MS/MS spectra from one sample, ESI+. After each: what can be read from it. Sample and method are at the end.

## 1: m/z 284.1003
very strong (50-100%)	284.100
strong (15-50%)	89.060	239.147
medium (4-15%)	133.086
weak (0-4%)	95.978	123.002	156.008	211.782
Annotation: Unknown. Observed at 266 s.

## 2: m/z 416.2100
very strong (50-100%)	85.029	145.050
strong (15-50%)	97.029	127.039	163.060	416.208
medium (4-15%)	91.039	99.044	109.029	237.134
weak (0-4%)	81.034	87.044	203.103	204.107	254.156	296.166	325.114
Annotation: The ion is C16H34NO11+. Observed at 267 s.
Peak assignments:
  85.029 C4H5O2+
  91.039 C3H7O3+
  97.029 C5H5O2+
  99.044 C5H7O2+
  109.029 C6H5O2+
  127.039 C6H7O3+
  145.050 C6H9O4+
  163.060 C6H11O5+
  237.134 C10H21O6+
  416.208 precursor

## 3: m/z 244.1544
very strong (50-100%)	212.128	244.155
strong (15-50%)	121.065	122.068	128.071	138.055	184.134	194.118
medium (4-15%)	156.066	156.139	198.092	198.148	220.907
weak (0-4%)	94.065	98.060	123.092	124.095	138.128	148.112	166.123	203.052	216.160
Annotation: The ion is C12H22NO4+. Observed at 279 s.
Peak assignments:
  121.065 C8H9O+
  128.071 C6H10NO2+
  138.128 C9H16N+
  148.112 C10H14N+ (C2H8O4 lost)
  156.066 C7H10NO3+ (C5H12O lost)
  156.139 C9H18NO+ (C3H4O3 lost)
  166.123 C10H16NO+ (C2H6O3 lost)
  184.134 C10H18NO2+ (C2H4O2 lost)
  194.118 C11H16NO2+ (CH6O2 lost)
  198.148 C11H20NO2+ (CH2O2 lost)
  212.128 C11H18NO3+ (CH4O lost)
  244.155 precursor

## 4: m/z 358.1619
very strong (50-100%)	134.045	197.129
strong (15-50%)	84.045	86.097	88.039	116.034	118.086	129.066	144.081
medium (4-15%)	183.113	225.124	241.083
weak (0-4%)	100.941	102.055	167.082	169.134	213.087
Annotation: C15H24N3O7+; most likely C15H23N3O7 as [M+H]+. No structure assigned. Observed at 286 s.
Structure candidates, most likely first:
  CC(C)CC(NC(=O)C1CCC(=O)N1)C(=O)NC(CC(=O)O)C(=O)O as [M+H]+ (in silico) 16%
  Glu-Leu-Asp, CC(C)CC(NC(=O)C(N)CCC(=O)O)C(=O)NC(CC(=O)O)C(=O)O as [M+H-H2O]+ 4%
  other 80%
Peak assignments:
  84.045 C4H6NO+
  86.097 C5H12N+
  88.039 C3H6NO2+
  116.034 C4H6NO3+
  118.086 C5H12NO2+
  129.066 C5H9N2O2+
  134.045 C4H8NO4+
  144.081 C10H10N+
  183.113 C9H15N2O2+
  197.129 C10H17N2O2+
  225.124 C11H17N2O3+
  241.083 C10H13N2O5+

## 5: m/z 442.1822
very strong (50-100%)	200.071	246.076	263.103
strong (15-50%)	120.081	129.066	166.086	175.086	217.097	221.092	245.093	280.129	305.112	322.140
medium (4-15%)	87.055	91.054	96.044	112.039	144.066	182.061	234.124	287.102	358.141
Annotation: C19H28N3O9+; most likely C19H27N3O9 as [M+H]+. No structure assigned. Class: Carboxylic acids and derivatives. Observed at 289 s.
Peak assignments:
  87.055 C3H7N2O+
  91.054 C7H7+
  96.044 C5H6NO+
  112.039 C5H6NO2+
  120.081 C8H10N+
  129.066 C5H9N2O2+
  144.066 C6H10NO3+
  166.086 C9H12NO2+
  175.086 C10H11N2O+
  182.061 C12H8NO+
  200.071 C12H10NO2+
  217.097 C12H13N2O2+
  221.092 C11H13N2O3+
  234.124 C12H16N3O2+
  245.093 C13H13N2O3+
  246.076 C13H12NO4+
  263.103 C13H15N2O4+
  280.129 C13H18N3O4+
  305.112 C15H17N2O5+
  322.140 C15H20N3O5+
  358.141 C18H20N3O5+ (CH8O4 lost)

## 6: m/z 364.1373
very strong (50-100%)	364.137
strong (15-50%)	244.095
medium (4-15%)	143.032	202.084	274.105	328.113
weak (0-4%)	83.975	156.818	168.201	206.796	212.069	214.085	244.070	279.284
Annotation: C16H23NNaO7+; most likely C16H23NO7 as [M+Na]+. No structure assigned. Observed at 292 s.
Structure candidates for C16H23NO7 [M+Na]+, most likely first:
  COc1cc(C=CCNC(C=O)C(O)C(O)C(O)CO)ccc1O 30%
  COC(=O)C(Cc1ccccc1)NC(C=O)C(O)C(O)C(O)CO (in silico) 9%
  other 61%
Peak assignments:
  143.032 C4H8NaO4+
  202.084 C10H13NNaO2+
  212.069 C11H11NNaO2+
  244.095 C12H15NNaO3+
  274.105 C13H17NNaO4+ (C3H6O3 lost)
  364.137 precursor

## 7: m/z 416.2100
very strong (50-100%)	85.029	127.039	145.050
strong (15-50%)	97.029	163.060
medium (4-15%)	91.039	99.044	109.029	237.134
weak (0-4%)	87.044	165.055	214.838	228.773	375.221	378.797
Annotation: The ion is C16H34NO11+. Observed at 296 s.
Peak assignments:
  85.029 C4H5O2+
  91.039 C3H7O3+
  97.029 C5H5O2+
  99.044 C5H7O2+
  109.029 C6H5O2+
  127.039 C6H7O3+
  145.050 C6H9O4+
  163.060 C6H11O5+
  237.134 C10H21O6+

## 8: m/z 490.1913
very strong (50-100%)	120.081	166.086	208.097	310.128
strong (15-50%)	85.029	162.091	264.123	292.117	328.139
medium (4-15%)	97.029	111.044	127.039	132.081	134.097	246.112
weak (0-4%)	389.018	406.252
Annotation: C21H32NO12+; most likely C21H31NO12 as [M+H]+. No structure assigned. Class: Carboxylic acids and derivatives. Observed at 300 s.
Structure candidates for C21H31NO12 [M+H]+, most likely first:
  O=C(O)C(Cc1ccccc1)NCC1(O)OCC(O)C(OC2OC(CO)C(O)C(O)C2O)C1O 9%
  O=C(O)C(Cc1ccccc1)NC1OC(CO)C(OC2OC(CO)C(O)C(O)C2O)C(O)C1O 3%
  other 88%
Peak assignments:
  85.029 C4H5O2+
  97.029 C5H5O2+
  111.044 C6H7O2+
  120.081 C8H10N+
  127.039 C6H7O3+
  132.081 C9H10N+
  134.097 C9H12N+
  162.091 C10H12NO+
  166.086 C9H12NO2+
  208.097 C11H14NO3+
  246.112 C14H16NO3+
  264.123 C14H18NO4+
  292.117 C15H18NO5+
  310.128 C15H20NO6+
  328.139 C15H22NO7+

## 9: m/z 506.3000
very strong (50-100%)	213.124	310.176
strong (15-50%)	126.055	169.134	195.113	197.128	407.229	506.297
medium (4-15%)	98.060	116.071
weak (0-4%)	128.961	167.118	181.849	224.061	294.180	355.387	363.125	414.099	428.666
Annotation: C25H40N5O6+; most likely C25H39N5O6 as [M+H]+. No structure assigned. Observed at 307 s.
Structure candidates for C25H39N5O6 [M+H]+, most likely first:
  CC(C)C(N)C(=O)N1CCCC1C(=O)N1CCCC1C(=O)N1CCCC1C(=O)N1CCCC1C(=O)O (in silico) 14%
  other 86%
Peak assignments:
  98.060 C5H8NO+
  116.071 C5H10NO2+
  126.055 C6H8NO2+
  169.134 C9H17N2O+
  195.113 C10H15N2O2+
  197.128 C10H17N2O2+
  213.124 C10H17N2O3+
  310.176 C15H24N3O4+
  407.229 C20H31N4O5+ (C5H9NO lost)
  506.297 precursor

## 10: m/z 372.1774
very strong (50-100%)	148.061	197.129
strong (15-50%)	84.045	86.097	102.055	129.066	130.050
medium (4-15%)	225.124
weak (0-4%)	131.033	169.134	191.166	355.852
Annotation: C16H26N3O7+; most likely C16H25N3O7 as [M+H]+. No structure assigned. Class: Polypeptides. Observed at 308 s.
Structure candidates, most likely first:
  CC(C)CC(NC(=O)C1CCC(=O)N1)C(=O)NC(CCC(=O)O)C(=O)O as [M+H]+ (in silico) 15%
  Glu-Leu-Glu, CC(C)CC(NC(=O)C(N)CCC(=O)O)C(=O)NC(CCC(=O)O)C(=O)O as [M+H-H2O]+ 10%
  other 75%
Peak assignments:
  84.045 C4H6NO+
  86.097 C5H12N+
  102.055 C4H8NO2+
  129.066 C5H9N2O2+
  130.050 C5H8NO3+
  148.061 C5H10NO4+
  197.129 C10H17N2O2+
  225.124 C11H17N2O3+

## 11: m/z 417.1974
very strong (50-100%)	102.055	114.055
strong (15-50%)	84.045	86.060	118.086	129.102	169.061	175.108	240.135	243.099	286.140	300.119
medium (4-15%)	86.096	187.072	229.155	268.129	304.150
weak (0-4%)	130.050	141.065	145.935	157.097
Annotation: C17H29N4O8+; most likely C17H28N4O8 as [M+H]+. No structure assigned. Class: Polypeptides. Observed at 312 s.
Structure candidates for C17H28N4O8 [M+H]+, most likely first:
  CC(=O)NC(C)C(=O)NC(CCC(=O)O)C(=O)NCC(=O)NC(C(=O)O)C(C)C (in silico) 19%
  other 81%
Peak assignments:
  84.045 C4H6NO+
  86.060 C4H8NO+
  86.096 C5H12N+
  102.055 C4H8NO2+
  114.055 C5H8NO2+
  118.086 C5H12NO2+
  129.102 C6H13N2O+
  169.061 C7H9N2O3+
  175.108 C7H15N2O3+
  187.072 C7H11N2O4+
  229.155 C11H21N2O3+
  240.135 C11H18N3O3+
  243.099 C10H15N2O5+
  268.129 C12H18N3O4+
  286.140 C12H20N3O5+
  300.119 C12H18N3O6+
  304.150 C12H22N3O6+

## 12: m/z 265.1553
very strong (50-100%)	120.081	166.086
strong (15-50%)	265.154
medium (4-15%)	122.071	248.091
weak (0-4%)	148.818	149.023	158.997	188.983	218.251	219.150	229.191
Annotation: C14H21N2O3+; most likely C14H20N2O3 as [M+H]+. No structure assigned. Class: Carboxylic acids and derivatives. Observed at 313 s.
Structure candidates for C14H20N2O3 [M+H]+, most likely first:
  Valylphenylalanine, CC(C)C(N)C(=O)NC(Cc1ccccc1)C(=O)O 14%
  2-(5-aminopentanoylamino)-3-phenylpropanoic acid, NCCCCC(=O)NC(Cc1ccccc1)C(=O)O 4%
  other 82%
Peak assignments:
  120.081 C8H10N+
  166.086 C9H12NO2+ (C5H9NO lost)
  265.154 precursor

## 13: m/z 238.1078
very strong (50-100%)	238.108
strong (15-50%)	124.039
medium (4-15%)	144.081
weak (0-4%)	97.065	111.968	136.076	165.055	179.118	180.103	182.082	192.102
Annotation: C12H16NO4+; most likely C12H15NO4 as [M+H]+. No structure assigned. Class: Pyridines and derivatives. Observed at 328 s.
Peak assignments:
  124.039 C6H6NO2+
  136.076 C8H10NO+
  144.081 C10H10N+ (C2H6O4 lost)
  238.108 precursor

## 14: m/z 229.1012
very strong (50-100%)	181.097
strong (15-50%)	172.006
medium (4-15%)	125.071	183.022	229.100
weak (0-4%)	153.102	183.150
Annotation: C10H17N2O2S+; most likely C10H16N2O2S as [M+H]+. No structure assigned. Observed at 332 s.
Structure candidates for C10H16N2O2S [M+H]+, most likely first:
  cyclo(methionylpropyl), CSCCC1NC(=O)C2CCCN2C1=O 34%
  other 66%
Peak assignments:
  125.071 C6H9N2O+
  181.097 C9H13N2O2+ (CH4S lost)
  229.100 precursor

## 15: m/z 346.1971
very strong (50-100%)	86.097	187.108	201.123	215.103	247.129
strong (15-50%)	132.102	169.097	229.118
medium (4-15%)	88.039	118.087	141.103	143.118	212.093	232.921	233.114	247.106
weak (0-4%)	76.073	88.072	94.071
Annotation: C15H28N3O6+; most likely C15H27N3O6 as [M+H]+. No structure assigned. Class: Polypeptides. Observed at 333 s.
Structure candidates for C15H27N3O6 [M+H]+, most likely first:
  Val-Asp-Ile, CCC(C)C(NC(=O)C(CC(=O)O)NC(=O)C(N)C(C)C)C(=O)O 6%
  Asp-Val-Ile, CCC(C)C(NC(=O)C(NC(=O)C(N)CC(=O)O)C(C)C)C(=O)O 4%
  Leu-Asp-Val, CC(C)CC(N)C(=O)NC(CC(=O)O)C(=O)NC(C(=O)O)C(C)C 4%
  Val-Asp-Leu, CC(C)CC(NC(=O)C(CC(=O)O)NC(=O)C(N)C(C)C)C(=O)O 3%
  Asp-Val-Leu, CC(C)CC(NC(=O)C(NC(=O)C(N)CC(=O)O)C(C)C)C(=O)O 3%
  other 80%
Peak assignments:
  86.097 C5H12N+
  88.039 C3H6NO2+
  118.087 C5H12NO2+
  132.102 C6H14NO2+
  141.103 C7H13N2O+
  143.118 C7H15N2O+
  169.097 C8H13N2O2+
  187.108 C8H15N2O3+
  201.123 C9H17N2O3+
  212.093 C10H14NO4+
  215.103 C9H15N2O4+
  229.118 C10H17N2O4+
  233.114 C9H17N2O5+
  247.106 C13H15N2O3+ (C2H13NO3 lost)
  247.129 C10H19N2O5+ (C5H9NO lost)

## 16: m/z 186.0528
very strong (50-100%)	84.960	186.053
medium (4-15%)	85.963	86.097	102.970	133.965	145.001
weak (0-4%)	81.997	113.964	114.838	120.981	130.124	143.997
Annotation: No annotation. Observed at 339 s.

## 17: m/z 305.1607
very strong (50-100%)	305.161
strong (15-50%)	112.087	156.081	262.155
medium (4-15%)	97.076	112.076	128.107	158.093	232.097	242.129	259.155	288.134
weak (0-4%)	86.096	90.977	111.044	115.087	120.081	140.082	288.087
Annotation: Level 4: C15H20N4O3 | [M+H]+. Observed at 345 s.
Peak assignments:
  86.096 C5H12N+
  97.076 C5H9N2+
  111.044 C6H7O2+
  112.076 C6H10NO+
  112.087 C5H10N3+
  115.087 C5H11N2O+
  120.081 C8H10N+
  128.107 C7H14NO+
  140.082 C6H10N3O+
  156.081 C11H10N+
  158.093 C6H12N3O2+
  232.097 C13H14NO3+ (C2H7N3 lost)
  242.129 C14H16N3O+ (CH5NO2 lost)
  259.155 C14H19N4O+ (CH2O2 lost)
  262.155 C14H20N3O2+ (HNCO lost)
  288.134 C15H18N3O3+ (NH3 lost)
  305.161 precursor

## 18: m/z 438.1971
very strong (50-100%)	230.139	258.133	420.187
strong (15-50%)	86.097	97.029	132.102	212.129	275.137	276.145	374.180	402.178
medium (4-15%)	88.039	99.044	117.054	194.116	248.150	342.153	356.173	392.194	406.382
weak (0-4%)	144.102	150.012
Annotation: The ion is C18H32NO11+. Observed at 346 s.
Peak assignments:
  86.097 C5H12N+
  88.039 C3H6NO2+
  97.029 C5H5O2+
  99.044 C5H7O2+
  117.054 C5H9O3+
  132.102 C6H14NO2+
  212.129 C11H18NO3+
  230.139 C11H20NO4+
  248.150 C11H22NO5+
  258.133 C12H20NO5+
  276.145 C12H22NO6+
  342.153 C16H24NO7+ (C2H8O4 lost)
  374.180 C17H28NO8+ (CH2O2 + H2O lost)
  392.194 C17H30NO9+ (CH2O2 lost)
  402.178 C18H28NO9+ (2 H2O lost)
  420.187 C18H30NO10+ (H2O lost)

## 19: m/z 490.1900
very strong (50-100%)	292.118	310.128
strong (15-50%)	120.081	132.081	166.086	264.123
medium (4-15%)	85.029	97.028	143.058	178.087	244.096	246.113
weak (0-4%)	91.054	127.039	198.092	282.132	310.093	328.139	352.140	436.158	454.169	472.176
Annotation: C21H32NO12+; most likely C21H31NO12 as [M+H]+. No structure assigned. Class: Carboxylic acids and derivatives. Observed at 354 s.
Structure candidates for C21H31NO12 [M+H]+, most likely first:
  O=C(O)C(Cc1ccccc1)NCC1(O)OCC(O)C(OC2OC(CO)C(O)C(O)C2O)C1O 24%
  O=C(O)C(Cc1ccccc1)NCC1(O)OC(CO)C(OC2OC(CO)C(O)C(O)C2O)C1O (in silico) 6%
  other 70%
Peak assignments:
  85.029 C4H5O2+
  97.028 C5H5O2+
  120.081 C8H10N+
  132.081 C9H10N+
  166.086 C9H12NO2+
  178.087 C10H12NO2+
  244.096 C14H14NO3+
  246.113 C14H16NO3+
  264.123 C14H18NO4+
  292.118 C15H18NO5+
  310.128 C15H20NO6+

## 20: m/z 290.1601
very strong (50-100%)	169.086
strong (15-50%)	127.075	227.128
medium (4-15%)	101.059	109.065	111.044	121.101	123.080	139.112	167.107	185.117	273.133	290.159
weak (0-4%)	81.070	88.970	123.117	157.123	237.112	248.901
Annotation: The ion is C13H24NO6+. Observed at 364 s.
Peak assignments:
  101.059 C5H9O2+
  109.065 C7H9O+
  111.044 C6H7O2+
  121.101 C9H13+
  123.080 C8H11O+
  127.075 C7H11O2+
  139.112 C9H15O+
  167.107 C10H15O2+
  169.086 C9H13O3+
  185.117 C10H17O3+
  227.128 C12H19O4+ (CH5NO2 lost)
  273.133 C13H21O6+ (NH3 lost)
  290.159 precursor

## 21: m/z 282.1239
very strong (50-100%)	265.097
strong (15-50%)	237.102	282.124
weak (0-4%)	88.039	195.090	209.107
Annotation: The ion is C16H16N3O2+. Observed at 367 s.
Peak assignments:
  237.102 C15H13N2O+ (CH3NO lost)
  265.097 C16H13N2O2+ (NH3 lost)
  282.124 precursor

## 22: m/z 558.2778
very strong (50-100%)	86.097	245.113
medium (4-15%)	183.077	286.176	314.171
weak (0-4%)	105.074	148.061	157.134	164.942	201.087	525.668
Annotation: C24H40N5O10+; most likely C24H39N5O10 as [M+H]+. No structure assigned. Class: Polypeptides. Observed at 372 s.
Peak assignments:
  86.097 C5H12N+
  183.077 C8H11N2O3+
  245.113 C10H17N2O5+
  286.176 C13H24N3O4+
  314.171 C14H24N3O5+

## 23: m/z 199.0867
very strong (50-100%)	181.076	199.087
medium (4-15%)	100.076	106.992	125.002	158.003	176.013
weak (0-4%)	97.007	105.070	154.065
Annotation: C12H11N2O+; most likely C12H10N2O as [M+H]+. No structure assigned. Observed at 373 s.
Structure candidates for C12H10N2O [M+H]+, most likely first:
  OCc1nccc2c1[nH]c1ccccc12 18%
  9H-pyrido[3,4-b]indol-3-ylmethanol, OCc1cc2c(cn1)[nH]c1ccccc12 9%
  other 73%
Peak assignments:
  181.076 C12H9N2+ (H2O lost)
  199.087 precursor

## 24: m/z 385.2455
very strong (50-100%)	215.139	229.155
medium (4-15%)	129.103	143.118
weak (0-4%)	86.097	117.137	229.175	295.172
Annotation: C18H33N4O5+; most likely C18H32N4O5 as [M+H]+. No structure assigned. Class: Polypeptides. Observed at 377 s.
Structure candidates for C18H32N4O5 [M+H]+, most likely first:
  CC(C)CC(NC(=O)C1CCCN1C(=O)CNC(=O)C(N)C(C)C)C(=O)O (in silico) 6%
  CCC(C)C(NC(=O)C1CCCN1C(=O)CNC(=O)C(N)C(C)C)C(=O)O (in silico) 5%
  other 89%
Peak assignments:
  129.103 C6H13N2O+
  143.118 C7H15N2O+
  215.139 C10H19N2O3+
  229.155 C11H21N2O3+

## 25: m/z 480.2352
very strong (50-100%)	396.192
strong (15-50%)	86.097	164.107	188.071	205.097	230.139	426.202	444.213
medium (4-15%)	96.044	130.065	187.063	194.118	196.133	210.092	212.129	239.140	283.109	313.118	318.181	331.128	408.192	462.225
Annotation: C23H34N3O8+; most likely C23H33N3O8 as [M+H]+. No structure assigned. Class: Carboxylic acids and derivatives. Observed at 390 s.
Structure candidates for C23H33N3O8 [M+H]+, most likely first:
  CC(C)CC(NCC(=O)C(O)C(O)C(O)CO)C(=O)NC(Cc1c[nH]c2ccccc12)C(=O)O (in silico) 15%
  CCC(C)C(NCC(=O)C(O)C(O)C(O)CO)C(=O)NC(Cc1c[nH]c2ccccc12)C(=O)O (in silico) 4%
  other 81%
Peak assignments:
  86.097 C5H12N+
  96.044 C5H6NO+
  130.065 C9H8N+
  164.107 C10H14NO+
  188.071 C11H10NO2+
  194.118 C11H16NO2+
  196.133 C11H18NO2+
  205.097 C11H13N2O2+
  210.092 C14H12NO+
  212.129 C11H18NO3+
  230.139 C11H20NO4+
  239.140 C12H19N2O3+
  318.181 C17H24N3O3+
  331.128 C17H19N2O5+
  396.192 C22H26N3O4+ (CH8O4 lost)
  408.192 C23H26N3O4+ (H8O4 lost)
  426.202 C23H28N3O5+ (3 H2O lost)
  444.213 C23H30N3O6+ (2 H2O lost)
  462.225 C23H32N3O7+ (H2O lost)

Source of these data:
Acquired on: Q-Exactive
Preparation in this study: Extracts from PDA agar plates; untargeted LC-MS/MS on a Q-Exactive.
Sample metadata: medium: PDA agar; run type: medium control
Title: Fusarium - Serratia Interaction
Tags: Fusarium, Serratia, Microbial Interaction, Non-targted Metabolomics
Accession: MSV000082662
